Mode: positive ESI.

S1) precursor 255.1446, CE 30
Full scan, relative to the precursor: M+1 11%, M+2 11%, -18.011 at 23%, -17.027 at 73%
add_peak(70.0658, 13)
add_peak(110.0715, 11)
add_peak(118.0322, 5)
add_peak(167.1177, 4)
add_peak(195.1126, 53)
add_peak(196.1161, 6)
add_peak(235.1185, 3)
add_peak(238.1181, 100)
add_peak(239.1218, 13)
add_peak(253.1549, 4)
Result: Fragment formulas: 238.1181 C11H16N3O3+, 195.1126 C10H15N2O2+, 110.0715 C5H8N3+, 70.0658 C4H8N+. C11H19N4O3+; most likely C11H18N4O3 as [M+H]+. No structure assigned. RT 2.4 min.
Ranked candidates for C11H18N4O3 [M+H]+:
- NC(=O)NCCCC1NC(=O)C2CCCN2C1=O (in silico) (0.22)
- not listed (0.78)

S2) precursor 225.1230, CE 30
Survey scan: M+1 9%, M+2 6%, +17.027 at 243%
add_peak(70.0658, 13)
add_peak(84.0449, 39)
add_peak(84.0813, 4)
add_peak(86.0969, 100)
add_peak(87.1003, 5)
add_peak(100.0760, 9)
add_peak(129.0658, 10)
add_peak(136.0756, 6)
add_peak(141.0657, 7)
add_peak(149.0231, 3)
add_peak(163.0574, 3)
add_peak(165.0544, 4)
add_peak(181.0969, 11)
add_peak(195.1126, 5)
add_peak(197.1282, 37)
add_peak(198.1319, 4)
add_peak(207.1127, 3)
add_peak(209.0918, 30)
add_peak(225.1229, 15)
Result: Main product ions: 209.0918 C10H13N2O3+, 197.1282 C10H17N2O2+, 181.0969 C9H13N2O2+, 86.0969 C5H12N+, 84.0449 C4H6NO+, 70.0658 C4H8N+. C11H17N2O3+; most likely C11H16N2O3 as [M+H]+. No structure assigned. RT 2.4 min.

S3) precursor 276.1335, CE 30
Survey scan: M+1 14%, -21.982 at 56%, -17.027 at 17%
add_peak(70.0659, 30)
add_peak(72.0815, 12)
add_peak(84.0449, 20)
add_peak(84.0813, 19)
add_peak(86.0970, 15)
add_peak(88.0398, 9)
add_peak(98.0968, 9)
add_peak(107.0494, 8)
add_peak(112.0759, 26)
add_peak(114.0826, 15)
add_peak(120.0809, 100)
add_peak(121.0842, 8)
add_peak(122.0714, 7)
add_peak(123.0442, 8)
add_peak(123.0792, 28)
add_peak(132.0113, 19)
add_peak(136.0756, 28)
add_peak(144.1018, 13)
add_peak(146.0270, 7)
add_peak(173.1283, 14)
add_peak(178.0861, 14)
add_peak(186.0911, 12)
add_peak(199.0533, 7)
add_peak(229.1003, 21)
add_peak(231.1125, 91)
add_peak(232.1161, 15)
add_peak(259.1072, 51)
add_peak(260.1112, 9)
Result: Ion formula probably C14H18N3O3+. RT 2.5 min.

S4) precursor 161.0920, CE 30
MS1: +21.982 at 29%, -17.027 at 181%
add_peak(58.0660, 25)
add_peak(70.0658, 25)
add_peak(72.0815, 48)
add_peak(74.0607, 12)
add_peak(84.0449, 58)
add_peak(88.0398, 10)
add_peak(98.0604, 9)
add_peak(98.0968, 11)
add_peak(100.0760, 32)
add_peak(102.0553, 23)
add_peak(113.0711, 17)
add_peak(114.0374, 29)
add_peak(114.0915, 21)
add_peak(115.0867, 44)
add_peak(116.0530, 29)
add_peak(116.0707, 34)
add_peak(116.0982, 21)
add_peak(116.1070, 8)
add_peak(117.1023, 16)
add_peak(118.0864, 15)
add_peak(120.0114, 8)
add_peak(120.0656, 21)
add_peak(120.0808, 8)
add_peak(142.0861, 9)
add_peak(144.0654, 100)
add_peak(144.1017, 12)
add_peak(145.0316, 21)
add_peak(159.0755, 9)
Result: C6H13N2O3+; most likely C6H12N2O3 as [M+H]+. No structure assigned. RT 2.5 min.

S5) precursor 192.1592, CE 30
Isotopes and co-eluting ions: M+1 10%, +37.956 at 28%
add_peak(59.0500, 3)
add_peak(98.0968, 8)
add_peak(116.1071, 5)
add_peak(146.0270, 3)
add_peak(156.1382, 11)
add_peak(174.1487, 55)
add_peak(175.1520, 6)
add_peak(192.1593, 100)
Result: Neutral formula C9H21NO3 ([M+H]+); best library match Triisopropanolamine, SMILES CC(O)CN(CC(C)O)CC(C)O. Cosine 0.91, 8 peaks. RT 2.5 min.

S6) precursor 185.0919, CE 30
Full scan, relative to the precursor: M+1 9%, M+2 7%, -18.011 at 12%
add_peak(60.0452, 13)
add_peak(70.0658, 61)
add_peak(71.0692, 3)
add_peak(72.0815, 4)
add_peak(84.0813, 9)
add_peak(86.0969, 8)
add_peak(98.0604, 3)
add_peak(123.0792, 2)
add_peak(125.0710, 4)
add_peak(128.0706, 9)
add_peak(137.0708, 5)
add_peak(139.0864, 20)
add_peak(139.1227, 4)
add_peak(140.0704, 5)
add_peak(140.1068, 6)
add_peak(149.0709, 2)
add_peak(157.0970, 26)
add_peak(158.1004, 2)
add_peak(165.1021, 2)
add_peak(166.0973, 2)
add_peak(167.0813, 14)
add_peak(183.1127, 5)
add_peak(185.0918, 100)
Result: The ion is C8H13N2O3+. Class: Carboxylic acids and derivatives. RT 2.6 min.
Ranked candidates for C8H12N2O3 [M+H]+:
- O=C1NC(CO)C(=O)N2CCCC12 (0.47)
- not listed (0.53)

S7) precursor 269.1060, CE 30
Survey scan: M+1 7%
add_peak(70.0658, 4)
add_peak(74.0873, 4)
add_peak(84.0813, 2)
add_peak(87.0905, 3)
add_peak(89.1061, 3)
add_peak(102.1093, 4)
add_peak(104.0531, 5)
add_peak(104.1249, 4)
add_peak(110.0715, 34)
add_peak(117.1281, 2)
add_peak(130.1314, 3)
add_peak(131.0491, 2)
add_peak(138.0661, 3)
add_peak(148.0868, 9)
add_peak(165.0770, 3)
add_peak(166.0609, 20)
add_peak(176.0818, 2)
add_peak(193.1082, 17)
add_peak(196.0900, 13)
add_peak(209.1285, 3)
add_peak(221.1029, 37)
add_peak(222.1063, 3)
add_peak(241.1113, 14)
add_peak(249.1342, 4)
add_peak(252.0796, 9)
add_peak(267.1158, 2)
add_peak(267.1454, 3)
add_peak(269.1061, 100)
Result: Best formula C11H16N4O2S as [M+H]+; not identified further. RT 2.6 min.

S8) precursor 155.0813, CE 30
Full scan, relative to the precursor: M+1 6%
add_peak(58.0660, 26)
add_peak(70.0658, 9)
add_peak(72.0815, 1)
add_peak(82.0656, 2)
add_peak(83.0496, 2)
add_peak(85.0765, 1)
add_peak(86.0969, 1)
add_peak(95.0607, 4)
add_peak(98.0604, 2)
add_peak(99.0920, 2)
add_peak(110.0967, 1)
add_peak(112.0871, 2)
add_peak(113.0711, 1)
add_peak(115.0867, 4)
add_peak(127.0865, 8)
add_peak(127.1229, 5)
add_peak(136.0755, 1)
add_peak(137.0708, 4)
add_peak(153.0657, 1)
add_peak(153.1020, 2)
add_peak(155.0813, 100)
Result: The ion is C7H11N2O2+. May be an in-source fragment. RT 2.6 min.

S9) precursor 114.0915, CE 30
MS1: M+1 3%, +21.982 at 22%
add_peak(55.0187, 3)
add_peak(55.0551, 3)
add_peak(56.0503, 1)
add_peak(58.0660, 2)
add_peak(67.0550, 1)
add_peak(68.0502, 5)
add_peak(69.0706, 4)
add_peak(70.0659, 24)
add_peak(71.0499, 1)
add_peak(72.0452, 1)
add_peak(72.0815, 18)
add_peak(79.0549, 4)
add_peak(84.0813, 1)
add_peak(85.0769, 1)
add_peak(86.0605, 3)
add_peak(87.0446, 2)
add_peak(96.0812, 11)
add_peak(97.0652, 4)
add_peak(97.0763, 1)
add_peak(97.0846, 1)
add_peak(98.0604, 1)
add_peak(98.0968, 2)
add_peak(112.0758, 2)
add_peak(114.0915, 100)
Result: Fragments: 96.0812 C6H10N+, 72.0815 C4H10N+, 70.0659 C4H8N+. The ion is C6H12NO+. RT 2.7 min.

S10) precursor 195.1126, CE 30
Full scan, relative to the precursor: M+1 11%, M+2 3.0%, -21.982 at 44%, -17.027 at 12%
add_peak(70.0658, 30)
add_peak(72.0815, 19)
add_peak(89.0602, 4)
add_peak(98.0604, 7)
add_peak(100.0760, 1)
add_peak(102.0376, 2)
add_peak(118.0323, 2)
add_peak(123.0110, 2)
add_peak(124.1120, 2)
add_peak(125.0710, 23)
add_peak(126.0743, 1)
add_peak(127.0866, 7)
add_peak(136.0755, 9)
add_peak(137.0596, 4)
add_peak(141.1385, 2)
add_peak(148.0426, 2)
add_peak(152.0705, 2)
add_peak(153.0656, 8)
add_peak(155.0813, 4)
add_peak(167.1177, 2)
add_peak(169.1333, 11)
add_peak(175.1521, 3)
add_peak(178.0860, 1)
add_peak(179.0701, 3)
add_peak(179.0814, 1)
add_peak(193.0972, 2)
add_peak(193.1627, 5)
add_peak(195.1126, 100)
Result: The ion is C10H15N2O2+. RT 2.7 min.

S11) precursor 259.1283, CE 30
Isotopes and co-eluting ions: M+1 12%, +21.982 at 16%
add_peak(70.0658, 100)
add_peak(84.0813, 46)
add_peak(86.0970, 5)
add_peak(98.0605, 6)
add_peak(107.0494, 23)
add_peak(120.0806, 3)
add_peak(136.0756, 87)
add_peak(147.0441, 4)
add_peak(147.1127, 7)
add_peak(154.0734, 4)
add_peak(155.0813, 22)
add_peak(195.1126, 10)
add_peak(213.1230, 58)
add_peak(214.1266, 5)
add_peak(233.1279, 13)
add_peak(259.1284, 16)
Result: Peaks explained: 213.1230 C10H17N2O3+, 136.0756 C8H10NO+, 84.0813 C5H10N+, 70.0658 C4H8N+. C11H19N2O5+; most likely C11H18N2O5 as [M+H]+. No structure assigned. RT 2.7 min.

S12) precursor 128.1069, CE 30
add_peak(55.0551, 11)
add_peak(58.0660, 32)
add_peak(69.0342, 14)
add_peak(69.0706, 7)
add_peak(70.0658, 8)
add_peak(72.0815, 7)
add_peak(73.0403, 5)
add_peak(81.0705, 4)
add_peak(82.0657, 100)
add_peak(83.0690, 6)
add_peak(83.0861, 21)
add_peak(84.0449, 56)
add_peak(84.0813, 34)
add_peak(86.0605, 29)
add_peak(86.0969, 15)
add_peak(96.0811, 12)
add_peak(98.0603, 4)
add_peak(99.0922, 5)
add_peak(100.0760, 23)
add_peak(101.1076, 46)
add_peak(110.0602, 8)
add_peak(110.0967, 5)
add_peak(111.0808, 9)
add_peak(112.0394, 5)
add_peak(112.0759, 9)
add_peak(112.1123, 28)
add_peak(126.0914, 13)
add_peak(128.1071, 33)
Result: The ion is C7H14NO+. RT 2.7 min.

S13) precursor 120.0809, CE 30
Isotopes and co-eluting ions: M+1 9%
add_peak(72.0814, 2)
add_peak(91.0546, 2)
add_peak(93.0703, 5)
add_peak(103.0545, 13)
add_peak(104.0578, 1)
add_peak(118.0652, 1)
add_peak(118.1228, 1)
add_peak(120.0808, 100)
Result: The ion is C8H10N+. May be an in-source fragment. RT 2.8 min.

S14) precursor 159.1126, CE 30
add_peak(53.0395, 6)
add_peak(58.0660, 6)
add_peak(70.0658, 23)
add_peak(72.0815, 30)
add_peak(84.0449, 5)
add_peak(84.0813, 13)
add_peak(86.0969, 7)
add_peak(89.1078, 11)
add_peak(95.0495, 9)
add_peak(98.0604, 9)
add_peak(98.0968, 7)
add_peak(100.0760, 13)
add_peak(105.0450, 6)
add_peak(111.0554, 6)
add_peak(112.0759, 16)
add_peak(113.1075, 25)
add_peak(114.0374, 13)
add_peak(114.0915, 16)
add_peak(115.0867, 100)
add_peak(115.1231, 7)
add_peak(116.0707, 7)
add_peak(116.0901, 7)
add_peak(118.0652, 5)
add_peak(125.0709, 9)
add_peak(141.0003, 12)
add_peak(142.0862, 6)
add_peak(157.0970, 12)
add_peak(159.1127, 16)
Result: Fragments: 115.0867 C5H11N2O+, 113.1075 C6H13N2+, 72.0815 C4H10N+, 70.0658 C4H8N+. C7H15N2O2+; most likely C7H14N2O2 as [M+H]+. No structure assigned. RT 2.8 min.

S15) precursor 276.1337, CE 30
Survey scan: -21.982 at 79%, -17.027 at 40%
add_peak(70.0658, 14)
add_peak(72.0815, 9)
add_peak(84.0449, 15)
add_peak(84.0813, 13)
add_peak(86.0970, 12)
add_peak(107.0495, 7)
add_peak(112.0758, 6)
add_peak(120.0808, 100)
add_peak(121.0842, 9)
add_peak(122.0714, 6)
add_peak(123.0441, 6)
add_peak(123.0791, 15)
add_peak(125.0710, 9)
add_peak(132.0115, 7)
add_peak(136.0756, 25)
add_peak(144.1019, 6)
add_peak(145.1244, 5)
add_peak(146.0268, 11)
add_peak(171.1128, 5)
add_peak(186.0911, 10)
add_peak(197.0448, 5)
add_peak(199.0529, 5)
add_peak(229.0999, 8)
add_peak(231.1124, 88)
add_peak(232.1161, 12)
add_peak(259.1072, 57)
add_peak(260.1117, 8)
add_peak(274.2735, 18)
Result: Ion formula probably C14H18N3O3+. RT 2.8 min.

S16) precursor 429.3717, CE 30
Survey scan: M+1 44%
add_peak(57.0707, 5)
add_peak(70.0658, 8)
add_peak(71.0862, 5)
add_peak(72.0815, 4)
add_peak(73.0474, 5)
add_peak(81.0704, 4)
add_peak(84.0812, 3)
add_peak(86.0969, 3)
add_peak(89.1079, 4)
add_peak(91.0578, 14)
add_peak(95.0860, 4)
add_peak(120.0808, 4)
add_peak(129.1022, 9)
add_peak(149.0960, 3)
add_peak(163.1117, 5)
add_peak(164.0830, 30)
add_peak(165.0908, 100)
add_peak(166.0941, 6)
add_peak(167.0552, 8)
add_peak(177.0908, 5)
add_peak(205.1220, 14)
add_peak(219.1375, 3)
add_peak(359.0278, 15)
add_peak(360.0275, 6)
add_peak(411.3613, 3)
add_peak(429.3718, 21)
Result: Fragment formulas: 205.1220 C13H17O2+, 177.0908 C11H13O2+, 165.0908 C10H13O2+, 163.1117 C11H15O+, 71.0862 C5H11+, 57.0707 C4H9+. The ion is C29H49O2+. RT 2.9 min.

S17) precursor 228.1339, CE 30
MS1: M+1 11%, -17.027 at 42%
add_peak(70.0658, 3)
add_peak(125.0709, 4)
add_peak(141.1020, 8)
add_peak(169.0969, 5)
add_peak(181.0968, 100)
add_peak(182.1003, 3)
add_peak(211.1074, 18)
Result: C10H18N3O3+; most likely C10H14N2O3 as [M+NH4]+. No structure assigned. RT 2.9 min.

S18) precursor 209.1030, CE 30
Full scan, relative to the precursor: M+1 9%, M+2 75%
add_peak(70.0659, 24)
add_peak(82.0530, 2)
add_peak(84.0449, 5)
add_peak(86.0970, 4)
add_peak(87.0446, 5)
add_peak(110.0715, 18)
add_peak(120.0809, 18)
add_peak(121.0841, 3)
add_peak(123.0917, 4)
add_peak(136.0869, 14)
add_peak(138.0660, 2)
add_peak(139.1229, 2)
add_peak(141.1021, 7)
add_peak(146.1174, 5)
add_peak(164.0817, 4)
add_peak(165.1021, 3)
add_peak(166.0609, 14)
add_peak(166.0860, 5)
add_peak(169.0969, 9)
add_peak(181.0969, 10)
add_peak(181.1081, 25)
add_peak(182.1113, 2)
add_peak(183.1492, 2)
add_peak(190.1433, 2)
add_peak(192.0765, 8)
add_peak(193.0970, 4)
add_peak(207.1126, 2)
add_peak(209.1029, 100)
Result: The ion is C9H13N4O2+. RT 2.9 min.

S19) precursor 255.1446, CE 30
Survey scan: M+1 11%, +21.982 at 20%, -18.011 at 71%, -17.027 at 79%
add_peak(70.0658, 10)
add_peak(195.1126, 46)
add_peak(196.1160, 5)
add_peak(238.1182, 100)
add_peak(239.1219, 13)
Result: C11H19N4O3+; most likely C11H18N4O3 as [M+H]+. No structure assigned. RT 3.0 min.
Ranked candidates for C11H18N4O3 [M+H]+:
- NC(=O)NCCCC1NC(=O)C2CCCN2C1=O (in silico) (0.20)
- not listed (0.80)

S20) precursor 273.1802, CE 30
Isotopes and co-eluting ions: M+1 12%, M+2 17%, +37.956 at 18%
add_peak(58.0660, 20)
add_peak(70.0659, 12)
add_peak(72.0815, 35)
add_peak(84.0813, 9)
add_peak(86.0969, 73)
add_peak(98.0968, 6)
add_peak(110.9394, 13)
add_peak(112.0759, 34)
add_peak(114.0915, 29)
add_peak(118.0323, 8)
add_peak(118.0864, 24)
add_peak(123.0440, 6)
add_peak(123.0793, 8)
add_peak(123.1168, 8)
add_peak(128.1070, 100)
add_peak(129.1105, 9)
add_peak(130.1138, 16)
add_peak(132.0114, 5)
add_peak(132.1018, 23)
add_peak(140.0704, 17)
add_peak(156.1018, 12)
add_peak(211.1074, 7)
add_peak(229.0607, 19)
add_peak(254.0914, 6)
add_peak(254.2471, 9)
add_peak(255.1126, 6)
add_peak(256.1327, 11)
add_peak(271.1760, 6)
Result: C13H25N2O4+; most likely C13H24N2O4 as [M+H]+. No structure assigned. RT 3.3 min.

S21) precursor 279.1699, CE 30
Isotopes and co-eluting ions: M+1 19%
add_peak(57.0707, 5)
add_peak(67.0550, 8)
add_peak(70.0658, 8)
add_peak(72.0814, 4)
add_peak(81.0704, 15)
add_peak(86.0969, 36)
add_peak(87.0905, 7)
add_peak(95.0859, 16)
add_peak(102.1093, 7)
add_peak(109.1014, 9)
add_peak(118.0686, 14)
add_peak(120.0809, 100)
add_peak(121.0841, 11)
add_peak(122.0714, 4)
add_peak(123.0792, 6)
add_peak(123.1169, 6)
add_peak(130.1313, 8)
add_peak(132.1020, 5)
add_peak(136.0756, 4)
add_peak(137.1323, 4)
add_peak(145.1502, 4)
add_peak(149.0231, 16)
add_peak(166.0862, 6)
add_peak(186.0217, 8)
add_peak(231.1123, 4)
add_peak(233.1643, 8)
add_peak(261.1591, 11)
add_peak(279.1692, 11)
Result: C15H23N2O3+; most likely C15H22N2O3 as [M+H]+. No structure assigned. RT 3.4 min.
Ranked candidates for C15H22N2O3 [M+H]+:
- Phenylalanylisoleucine, CCC(C)C(NC(=O)C(N)Cc1ccccc1)C(=O)O (0.06)
- H-Leu-Phe-OH, CC(C)CC(N)C(=O)NC(Cc1ccccc1)C(=O)O (0.04)
- not listed (0.90)

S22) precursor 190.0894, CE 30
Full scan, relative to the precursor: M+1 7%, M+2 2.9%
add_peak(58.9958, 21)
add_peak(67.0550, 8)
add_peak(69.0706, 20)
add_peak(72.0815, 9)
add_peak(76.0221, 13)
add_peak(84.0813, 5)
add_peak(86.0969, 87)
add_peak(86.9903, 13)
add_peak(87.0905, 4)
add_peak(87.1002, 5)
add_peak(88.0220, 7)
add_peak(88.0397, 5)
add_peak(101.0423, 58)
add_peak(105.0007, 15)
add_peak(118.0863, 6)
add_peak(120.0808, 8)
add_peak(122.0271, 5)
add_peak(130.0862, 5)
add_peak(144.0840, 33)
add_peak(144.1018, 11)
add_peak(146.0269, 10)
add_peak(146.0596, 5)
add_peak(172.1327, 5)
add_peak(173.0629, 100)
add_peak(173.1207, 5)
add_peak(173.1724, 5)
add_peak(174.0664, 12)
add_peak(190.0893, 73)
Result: C8H16NO2S+; most likely C8H15NO2S as [M+H]+. No structure assigned. RT 3.4 min.
Ranked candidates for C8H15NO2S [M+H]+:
- 2-(2-methylpropyl)-1,3-thiazolidine-4-carboxylic acid, CC(C)CC1NC(C(=O)O)CS1 (0.57)
- 2-butan-2-yl-1,3-thiazolidine-4-carboxylic acid, CCC(C)C1NC(C(=O)O)CS1 (0.05)
- not listed (0.38)

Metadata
Species: Mus musculus gut microbiota
MS platform: Thermo Q Exactive Orbitrap
Run details: dose: 4 g/L; treatment: 13C-cellulose; method: HILIC positive mode; time: 24 h; material: culture medium of fecal microbiota; chromatography: HILIC; SeQuant ZIC-HILIC (150 x 2.1mm, 5um)
Title: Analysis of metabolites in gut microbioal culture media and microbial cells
